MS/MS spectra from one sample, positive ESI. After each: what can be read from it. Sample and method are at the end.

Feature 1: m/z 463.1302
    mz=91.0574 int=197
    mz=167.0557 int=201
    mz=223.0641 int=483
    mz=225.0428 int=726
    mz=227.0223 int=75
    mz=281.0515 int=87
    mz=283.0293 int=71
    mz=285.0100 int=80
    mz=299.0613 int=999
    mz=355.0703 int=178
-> Composition C23H22F3N2O3S+; not identified further. Estimated probability 0.97. RT = 656 s.
Peak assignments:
- 91.0574: C4H11S+
- 281.0515: C16H7F2N2O+

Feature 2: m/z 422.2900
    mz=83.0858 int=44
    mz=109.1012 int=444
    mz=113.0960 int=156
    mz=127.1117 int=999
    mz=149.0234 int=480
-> Ion formula probably C24H40NO5+. Estimated probability 0.86. RT = 661 s.
Peak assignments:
- 83.0858: C6H11+
- 109.1012: C8H13+
- 113.0960: C7H13O+
- 127.1117: C8H15O+
- 149.0234: C8H5O3+

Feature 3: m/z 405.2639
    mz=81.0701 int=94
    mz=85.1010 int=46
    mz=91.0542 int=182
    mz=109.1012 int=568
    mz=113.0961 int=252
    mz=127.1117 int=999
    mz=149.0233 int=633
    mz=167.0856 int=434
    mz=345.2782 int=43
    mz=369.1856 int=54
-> Likely formula C24H36O5 ([M+H]+, ion C24H37O5+). Estimated probability 0.94. RT = 661 s.
Peak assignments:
- 81.0701: C6H9+
- 85.1010: C6H13+
- 91.0542: C7H7+
- 109.1012: C8H13+
- 113.0961: C7H13O+
- 127.1117: C8H15O+
- 149.0233: C8H5O3+
- 167.0856: C13H11+

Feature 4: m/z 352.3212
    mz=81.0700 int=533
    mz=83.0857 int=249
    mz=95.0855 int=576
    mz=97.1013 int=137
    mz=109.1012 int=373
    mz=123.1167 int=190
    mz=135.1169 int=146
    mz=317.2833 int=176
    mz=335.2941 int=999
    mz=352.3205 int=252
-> Composition C22H42NO2+; not identified further. Estimated probability 1.00. RT = 662 s.
Peak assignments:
- 81.0700: C6H9+
- 83.0857: C6H11+
- 95.0855: C7H11+
- 97.1013: C7H13+
- 109.1012: C8H13+
- 123.1167: C9H15+
- 135.1169: C10H15+
- 317.2833: C22H37O+
- 335.2941: C22H39O2+
- 352.3205: C22H42NO2+ (precursor)

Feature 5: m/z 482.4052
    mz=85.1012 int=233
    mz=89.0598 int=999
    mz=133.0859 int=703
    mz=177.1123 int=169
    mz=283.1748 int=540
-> Likely formula C25H52O7 ([M+NH4]+, ion C25H56NO7+). Class: Organooxygen compounds. Estimated probability 0.95. RT = 663 s.
Possible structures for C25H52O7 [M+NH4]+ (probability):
- CCCCCCCCCCCCCOCCOCCOCCOCCOCCOCCO (30%)
- CC(C)CCCCCCCCCCOCCOCCOCCOCCOCCOCCO (9%)
- not listed (61%)
Peak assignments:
- 85.1012: C6H13+
- 283.1748: C12H27O7+

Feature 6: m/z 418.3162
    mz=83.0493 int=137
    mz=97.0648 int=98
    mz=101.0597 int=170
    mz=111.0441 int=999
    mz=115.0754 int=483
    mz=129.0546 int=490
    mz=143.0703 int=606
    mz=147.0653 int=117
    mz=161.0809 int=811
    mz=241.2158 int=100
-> Likely formula C22H40O6 ([M+NH4]+, ion C22H44NO6+). Estimated probability 1.00. RT = 665 s.
Peak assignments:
- 83.0493: C5H7O+
- 97.0648: C6H9O+
- 101.0597: C5H9O2+
- 111.0441: C6H7O2+
- 115.0754: C6H11O2+
- 129.0546: C6H9O3+
- 143.0703: C7H11O3+
- 147.0653: C6H11O4+
- 161.0809: C7H13O4+
- 241.2158: C15H29O2+

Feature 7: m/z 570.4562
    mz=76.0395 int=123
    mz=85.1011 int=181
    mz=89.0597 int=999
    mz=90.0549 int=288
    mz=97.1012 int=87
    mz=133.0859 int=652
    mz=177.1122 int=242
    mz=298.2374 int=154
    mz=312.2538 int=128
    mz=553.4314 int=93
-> Composition C29H64NO9+; not identified further. Estimated probability 0.98. RT = 665 s.
Peak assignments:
- 85.1011: C6H13+
- 89.0597: C4H9O2+
- 97.1012: C7H13+
- 133.0859: C6H13O3+
- 177.1122: C8H17O4+
- 298.2374: C17H32NO3+
- 312.2538: C18H34NO3+
- 553.4314: C29H61O9+

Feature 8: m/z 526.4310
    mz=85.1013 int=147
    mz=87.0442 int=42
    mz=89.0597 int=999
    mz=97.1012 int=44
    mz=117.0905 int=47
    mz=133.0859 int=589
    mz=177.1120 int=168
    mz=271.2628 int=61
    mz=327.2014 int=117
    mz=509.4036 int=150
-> Likely formula C27H56O8 ([M+NH4]+, ion C27H60NO8+). Estimated probability 0.96. RT = 666 s.
Possible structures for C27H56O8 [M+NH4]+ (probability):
- CCCCCCCCCCCCCOCCOCCOCCOCCOCCOCCOCCO (19%)
- CCCCCCCCCCCC(C)OCCOCCOCCOCCOCCOCCOCCO (in silico) (10%)
- not listed (71%)
Peak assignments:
- 85.1013: C6H13+
- 87.0442: C4H7O2+
- 97.1012: C7H13+
- 117.0905: C6H13O2+
- 271.2628: C17H35O2+
- 327.2014: C14H31O8+
- 509.4036: C27H57O8+

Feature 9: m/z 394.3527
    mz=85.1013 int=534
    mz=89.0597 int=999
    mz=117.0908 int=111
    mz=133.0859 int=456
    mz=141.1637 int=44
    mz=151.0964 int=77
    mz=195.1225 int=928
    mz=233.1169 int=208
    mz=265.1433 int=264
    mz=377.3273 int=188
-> Likely formula C21H44O5 ([M+NH4]+, ion C21H48NO5+). Estimated probability 0.92. RT = 666 s.
Possible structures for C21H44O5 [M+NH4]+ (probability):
- 2-[2-[2-(2-tridecoxyethoxy)ethoxy]ethoxy]ethanol, CCCCCCCCCCCCCOCCOCCOCCOCCO (13%)
- 2-[2-[2-(2-tridecan-7-yloxyethoxy)ethoxy]ethoxy]ethanol, CCCCCCC(CCCCCC)OCCOCCOCCOCCO (6%)
- CCCCCCCCCCCC(C)OCCOCCOCCOCCO (in silico) (4%)
- not listed (77%)
Peak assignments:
- 85.1013: C6H13+
- 117.0908: C6H13O2+
- 141.1637: C10H21+
- 151.0964: C6H15O4+
- 195.1225: C8H19O5+
- 377.3273: C21H45O5+

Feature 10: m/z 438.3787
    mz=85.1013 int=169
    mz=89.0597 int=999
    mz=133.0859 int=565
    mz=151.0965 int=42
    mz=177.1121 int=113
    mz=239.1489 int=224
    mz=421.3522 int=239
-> Likely formula C23H48O6 ([M+NH4]+, ion C23H52NO6+). Class: Organooxygen compounds. Estimated probability 0.99. RT = 667 s.
Possible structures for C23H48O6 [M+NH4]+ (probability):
- 2-[2-[2-[2-(2-tridecoxyethoxy)ethoxy]ethoxy]ethoxy]ethanol, CCCCCCCCCCCCCOCCOCCOCCOCCOCCO (30%)
- not listed (70%)
Peak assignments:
- 85.1013: C6H13+
- 151.0965: C6H15O4+
- 239.1489: C10H23O6+
- 421.3522: C23H49O6+

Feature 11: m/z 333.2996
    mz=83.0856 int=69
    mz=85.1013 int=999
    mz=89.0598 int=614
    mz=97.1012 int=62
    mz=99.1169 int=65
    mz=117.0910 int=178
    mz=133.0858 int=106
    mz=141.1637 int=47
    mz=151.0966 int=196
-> Composition C19H41O4+; not identified further. Class: Organooxygen compounds. Estimated probability 0.99. RT = 667 s.
Peak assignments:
- 83.0856: C6H11+
- 85.1013: C6H13+
- 97.1012: C7H13+
- 99.1169: C7H15+
- 117.0910: C6H13O2+
- 141.1637: C10H21+
- 151.0966: C6H15O4+

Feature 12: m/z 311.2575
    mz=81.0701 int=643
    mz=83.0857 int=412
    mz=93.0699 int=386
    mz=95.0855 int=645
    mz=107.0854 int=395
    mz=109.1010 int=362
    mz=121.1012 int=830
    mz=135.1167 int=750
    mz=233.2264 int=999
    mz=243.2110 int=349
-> Composition C19H35O3+; not identified further. Estimated probability 1.00. RT = 668 s.
Peak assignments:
- 81.0701: C6H9+
- 83.0857: C6H11+
- 93.0699: C7H9+
- 95.0855: C7H11+
- 107.0854: C8H11+
- 109.1010: C8H13+
- 121.1012: C9H13+
- 135.1167: C10H15+
- 233.2264: C17H29+
- 243.2110: C18H27+

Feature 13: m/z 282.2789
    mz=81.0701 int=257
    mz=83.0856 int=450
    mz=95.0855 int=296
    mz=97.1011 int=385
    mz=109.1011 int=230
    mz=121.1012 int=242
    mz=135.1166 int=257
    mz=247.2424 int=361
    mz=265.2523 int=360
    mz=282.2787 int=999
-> FA 18:1 amide, C18H35NO, [M+H]+ (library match). Double-bond position and branching are not determined. RT = 673 s.
Peak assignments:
- 81.0701: C6H9+
- 83.0856: C6H11+
- 95.0855: C7H11+
- 97.1011: C7H13+
- 109.1011: C8H13+
- 121.1012: C9H13+
- 135.1166: C10H15+
- 247.2424: C18H31+
- 265.2523: C18H33O+
- 282.2787: C18H36NO+ (precursor)

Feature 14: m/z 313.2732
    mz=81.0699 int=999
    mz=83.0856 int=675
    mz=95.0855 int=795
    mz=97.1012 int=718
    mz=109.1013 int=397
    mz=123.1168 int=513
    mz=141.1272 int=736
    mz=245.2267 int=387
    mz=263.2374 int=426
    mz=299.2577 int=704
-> Likely formula C19H36O3 ([M+H]+, ion C19H37O3+). Class: Fatty Acyls. Estimated probability 0.76. RT = 675 s.
Possible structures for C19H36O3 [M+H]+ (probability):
- Methyl 10-oxooctadecanoate, CCCCCCCCC(=O)CCCCCCCCC(=O)OC (17%)
- CCCCCCCCC1OC1CCCCCCCC(=O)OC (3%)
- not listed (80%)
Peak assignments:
- 81.0699: C6H9+
- 83.0856: C6H11+
- 95.0855: C7H11+
- 97.1012: C7H13+
- 109.1013: C8H13+
- 123.1168: C9H15+
- 141.1272: C9H17O+
- 245.2267: C18H29+
- 263.2374: C18H31O+
- 299.2577: C18H35O3+

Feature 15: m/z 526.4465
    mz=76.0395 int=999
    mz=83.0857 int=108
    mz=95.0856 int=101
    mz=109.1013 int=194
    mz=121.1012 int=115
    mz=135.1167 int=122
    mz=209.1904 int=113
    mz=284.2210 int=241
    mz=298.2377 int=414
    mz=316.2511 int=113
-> Likely formula C31H59NO5 ([M+H]+, ion C31H60NO5+). Estimated probability 0.99. RT = 676 s.
Peak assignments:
- 76.0395: C2H6NO2+
- 83.0857: C6H11+
- 95.0856: C7H11+
- 109.1013: C8H13+
- 121.1012: C9H13+
- 135.1167: C10H15+
- 209.1904: C14H25O+
- 284.2210: C16H30NO3+
- 298.2377: C17H32NO3+

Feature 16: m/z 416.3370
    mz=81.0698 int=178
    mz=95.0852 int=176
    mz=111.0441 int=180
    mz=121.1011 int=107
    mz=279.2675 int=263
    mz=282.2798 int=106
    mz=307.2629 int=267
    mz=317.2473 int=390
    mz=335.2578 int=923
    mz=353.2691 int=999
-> Likely formula C23H42O5 ([M+NH4]+, ion C23H46NO5+). Estimated probability 0.98. RT = 677 s.
Peak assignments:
- 81.0698: C6H9+
- 95.0852: C7H11+
- 111.0441: C6H7O2+
- 121.1011: C9H13+
- 279.2675: C19H35O+
- 282.2798: C18H36NO+
- 307.2629: C20H35O2+
- 317.2473: C21H33O2+
- 335.2578: C21H35O3+
- 353.2691: C21H37O4+

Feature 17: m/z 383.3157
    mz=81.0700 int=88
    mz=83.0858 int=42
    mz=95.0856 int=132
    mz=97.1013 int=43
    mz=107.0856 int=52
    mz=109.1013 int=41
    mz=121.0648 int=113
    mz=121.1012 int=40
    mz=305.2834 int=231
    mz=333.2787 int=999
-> Likely formula C23H42O4 ([M+H]+, ion C23H43O4+). Estimated probability 0.78. RT = 679 s.
Peak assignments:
- 81.0700: C6H9+
- 83.0858: C6H11+
- 95.0856: C7H11+
- 97.1013: C7H13+
- 107.0856: C8H11+
- 109.1013: C8H13+
- 121.0648: C8H9O+
- 121.1012: C9H13+
- 305.2834: C21H37O+
- 333.2787: C22H37O2+

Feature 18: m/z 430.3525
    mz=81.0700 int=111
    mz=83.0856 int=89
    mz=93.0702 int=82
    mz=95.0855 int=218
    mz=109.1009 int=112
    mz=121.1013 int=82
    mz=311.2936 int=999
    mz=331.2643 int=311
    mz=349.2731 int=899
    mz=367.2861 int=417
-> Likely formula C24H44O5 ([M+NH4]+, ion C24H48NO5+). Estimated probability 0.97. RT = 682 s.
Possible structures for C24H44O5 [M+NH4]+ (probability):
- CCCCCCCCCCCCCCCCC1(OC)C=CC(CC(=O)OC)OO1 (27%)
- not listed (73%)
Peak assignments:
- 81.0700: C6H9+
- 83.0856: C6H11+
- 93.0702: C7H9+
- 95.0855: C7H11+
- 109.1009: C8H13+
- 121.1013: C9H13+
- 311.2936: C20H39O2+
- 331.2643: C22H35O2+
- 349.2731: C22H37O3+

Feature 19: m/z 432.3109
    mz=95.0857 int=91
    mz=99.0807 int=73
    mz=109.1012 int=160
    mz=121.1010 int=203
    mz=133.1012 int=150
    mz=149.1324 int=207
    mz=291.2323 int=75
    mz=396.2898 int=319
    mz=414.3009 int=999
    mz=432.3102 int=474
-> Composition C26H42NO4+; not identified further. Estimated probability 1.00. RT = 687 s.
Peak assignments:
- 95.0857: C7H11+
- 99.0807: C6H11O+
- 109.1012: C8H13+
- 121.1010: C9H13+
- 133.1012: C10H13+
- 149.1324: C11H17+
- 291.2323: C19H31O2+
- 396.2898: C26H38NO2+
- 414.3009: C26H40NO3+
- 432.3102: C26H42NO4+ (precursor)

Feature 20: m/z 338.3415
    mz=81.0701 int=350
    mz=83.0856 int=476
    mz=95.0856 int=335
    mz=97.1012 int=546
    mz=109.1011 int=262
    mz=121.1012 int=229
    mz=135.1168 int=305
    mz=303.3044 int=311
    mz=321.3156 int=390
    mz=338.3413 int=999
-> Composition C22H44NO+; not identified further. Estimated probability 1.00. RT = 688 s.
Peak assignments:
- 81.0701: C6H9+
- 83.0856: C6H11+
- 95.0856: C7H11+
- 97.1012: C7H13+
- 109.1011: C8H13+
- 121.1012: C9H13+
- 135.1168: C10H15+
- 303.3044: C22H39+
- 321.3156: C22H41O+
- 338.3413: C22H44NO+ (precursor)

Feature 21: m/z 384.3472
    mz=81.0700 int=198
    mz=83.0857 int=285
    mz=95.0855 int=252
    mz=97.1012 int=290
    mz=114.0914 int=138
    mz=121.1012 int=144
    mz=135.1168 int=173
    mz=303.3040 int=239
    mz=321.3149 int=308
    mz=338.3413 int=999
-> Likely formula C23H45NO3 ([M+H]+, ion C23H46NO3+). Estimated probability 0.98. RT = 688 s.
Possible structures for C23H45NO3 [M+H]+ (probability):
- 23-amino-23-oxotricosanoic acid, NC(=O)CCCCCCCCCCCCCCCCCCCCCC(=O)O (14%)
- not listed (86%)
Peak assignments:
- 81.0700: C6H9+
- 83.0857: C6H11+
- 95.0855: C7H11+
- 97.1012: C7H13+
- 114.0914: C6H12NO+
- 121.1012: C9H13+
- 135.1168: C10H15+
- 303.3040: C22H39+
- 321.3149: C22H41O+
- 338.3413: C22H44NO+

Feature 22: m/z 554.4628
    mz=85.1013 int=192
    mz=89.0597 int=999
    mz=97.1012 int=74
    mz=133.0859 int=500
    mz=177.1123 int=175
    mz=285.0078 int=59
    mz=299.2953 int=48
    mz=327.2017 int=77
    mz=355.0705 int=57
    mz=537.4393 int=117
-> Likely formula C29H60O8 ([M+NH4]+, ion C29H64NO8+). Class: Organooxygen compounds. Estimated probability 0.98. RT = 694 s.
Possible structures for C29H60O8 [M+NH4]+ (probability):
- CCCCCCCCCCCCCCCOCCOCCOCCOCCOCCOCCOCCO (48%)
- not listed (52%)
Peak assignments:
- 85.1013: C6H13+
- 97.1012: C7H13+
- 299.2953: C19H39O2+
- 327.2017: C14H31O8+

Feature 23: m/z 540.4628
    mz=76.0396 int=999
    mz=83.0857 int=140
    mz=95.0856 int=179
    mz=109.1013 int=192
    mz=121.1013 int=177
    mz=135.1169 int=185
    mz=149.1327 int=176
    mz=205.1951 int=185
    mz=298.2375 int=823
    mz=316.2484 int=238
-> Composition C32H62NO5+; not identified further. Estimated probability 1.00. RT = 704 s.
Peak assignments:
- 76.0396: C2H6NO2+
- 83.0857: C6H11+
- 95.0856: C7H11+
- 109.1013: C8H13+
- 121.1013: C9H13+
- 135.1169: C10H15+
- 149.1327: C11H17+
- 205.1951: C15H25+
- 298.2375: C17H32NO3+
- 316.2484: C17H34NO4+

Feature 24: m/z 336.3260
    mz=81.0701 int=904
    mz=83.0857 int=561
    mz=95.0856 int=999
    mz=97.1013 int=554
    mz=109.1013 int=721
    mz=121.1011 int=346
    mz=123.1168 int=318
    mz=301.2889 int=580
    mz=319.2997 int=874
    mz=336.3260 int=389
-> Likely formula C22H41NO ([M+H]+, ion C22H42NO+). Estimated probability 0.95. RT = 705 s.
Peak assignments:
- 81.0701: C6H9+
- 83.0857: C6H11+
- 95.0856: C7H11+
- 97.1013: C7H13+
- 109.1013: C8H13+
- 121.1011: C9H13+
- 123.1168: C9H15+
- 301.2889: C22H37+
- 319.2997: C22H39O+
- 336.3260: C22H42NO+ (precursor)

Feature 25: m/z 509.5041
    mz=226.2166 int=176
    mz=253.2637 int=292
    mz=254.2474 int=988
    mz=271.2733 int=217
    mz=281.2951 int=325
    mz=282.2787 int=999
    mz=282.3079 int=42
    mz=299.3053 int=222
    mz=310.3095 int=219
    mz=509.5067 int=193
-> Likely formula C32H64N2O2 ([M+H]+, ion C32H65N2O2+). Estimated probability 0.94. RT = 723 s.
Possible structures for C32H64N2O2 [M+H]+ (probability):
- N-[2-(tetradecanoylamino)ethyl]hexadecanamide, CCCCCCCCCCCCCCCC(=O)NCCNC(=O)CCCCCCCCCCCCC (50%)
- not listed (50%)
Peak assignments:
- 226.2166: C14H28NO+
- 253.2637: C16H33N2+
- 254.2474: C16H32NO+
- 271.2733: C16H35N2O+
- 281.2951: C18H37N2+
- 282.2787: C18H36NO+
- 299.3053: C18H39N2O+
- 310.3095: C20H40NO+
- 509.5067: C32H65N2O2+ (precursor)

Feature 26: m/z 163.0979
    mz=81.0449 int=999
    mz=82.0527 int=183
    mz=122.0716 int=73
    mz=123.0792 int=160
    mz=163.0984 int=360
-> Composition C8H11N4+; not identified further. Estimated probability 1.00. RT = 735 s.
Peak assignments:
- 81.0449: C4H5N2+
- 122.0716: C6H8N3+
- 123.0792: C6H9N3+•
- 163.0984: C8H11N4+ (precursor)

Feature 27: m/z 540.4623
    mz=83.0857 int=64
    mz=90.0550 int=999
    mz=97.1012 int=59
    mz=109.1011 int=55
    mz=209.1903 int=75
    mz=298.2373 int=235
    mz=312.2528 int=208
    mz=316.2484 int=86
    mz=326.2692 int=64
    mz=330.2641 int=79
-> Likely formula C32H61NO5 ([M+H]+, ion C32H62NO5+). Estimated probability 0.99. RT = 738 s.
Peak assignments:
- 83.0857: C6H11+
- 90.0550: C3H8NO2+
- 97.1012: C7H13+
- 109.1011: C8H13+
- 209.1903: C14H25O+
- 298.2373: C17H32NO3+
- 312.2528: C18H34NO3+
- 316.2484: C17H34NO4+
- 326.2692: C19H36NO3+
- 330.2641: C18H36NO4+

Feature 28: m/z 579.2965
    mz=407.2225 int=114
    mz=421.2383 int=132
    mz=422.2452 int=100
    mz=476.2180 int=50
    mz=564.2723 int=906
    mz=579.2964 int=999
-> Likely formula C35H38N4O4 ([M+H]+, ion C35H39N4O4+). Estimated probability 0.94. RT = 741 s.
Possible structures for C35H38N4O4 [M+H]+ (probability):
- CCC1=C(C)C2=NC1=CC1=C(C)C3=C(O)CC(=C4NC(=C(C)C5=NC(=C2)C(C(C)=O)=C5C)C(C)C4CCC(=O)OC)C3=N1 (13%)
- CCC(O)=C1C2=NC(=C1C)C=C1NC(=C3CC(=O)C4=C(C)C(=CC5=NC(=C2)C(C)=C5CC)N=C34)C(CCC(=O)OC)C1C (6%)
- not listed (81%)
Peak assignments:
- 564.2723: C34H36N4O4+•
- 579.2964: C35H39N4O4+ (precursor)

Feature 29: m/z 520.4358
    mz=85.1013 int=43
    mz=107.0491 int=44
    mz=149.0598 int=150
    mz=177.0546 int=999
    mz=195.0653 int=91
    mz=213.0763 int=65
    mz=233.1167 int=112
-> Likely formula C32H54O4 ([M+NH4]+, ion C32H58NO4+). Estimated probability 0.93. RT = 765 s.
Peak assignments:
- 85.1013: C6H13+
- 107.0491: C7H7O+
- 149.0598: C9H9O2+
- 177.0546: C10H9O3+
- 195.0653: C10H11O4+
- 233.1167: C14H17O3+

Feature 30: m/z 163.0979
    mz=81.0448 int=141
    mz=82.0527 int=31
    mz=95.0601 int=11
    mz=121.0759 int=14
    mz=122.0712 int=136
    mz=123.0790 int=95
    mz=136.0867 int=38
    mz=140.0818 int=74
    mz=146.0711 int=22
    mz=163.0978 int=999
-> Composition C8H11N4+; not identified further. Estimated probability 1.00. RT = 776 s.
Peak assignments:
- 81.0448: C4H5N2+
- 95.0601: C5H7N2+
- 121.0759: C7H9N2+
- 122.0712: C6H8N3+
- 123.0790: C6H9N3+•
- 136.0867: C7H10N3+
- 146.0711: C8H8N3+
- 163.0978: C8H11N4+ (precursor)

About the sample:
Source given for the study: environmental samples
Instrument: Q Exactive
Preparation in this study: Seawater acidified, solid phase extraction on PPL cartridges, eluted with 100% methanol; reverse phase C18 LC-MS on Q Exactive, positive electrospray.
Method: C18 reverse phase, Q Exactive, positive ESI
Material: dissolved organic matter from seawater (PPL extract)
Extract: solid phase extraction (PPL), methanol
Dataset: Lab ETNP 2017 and 2018
Accession: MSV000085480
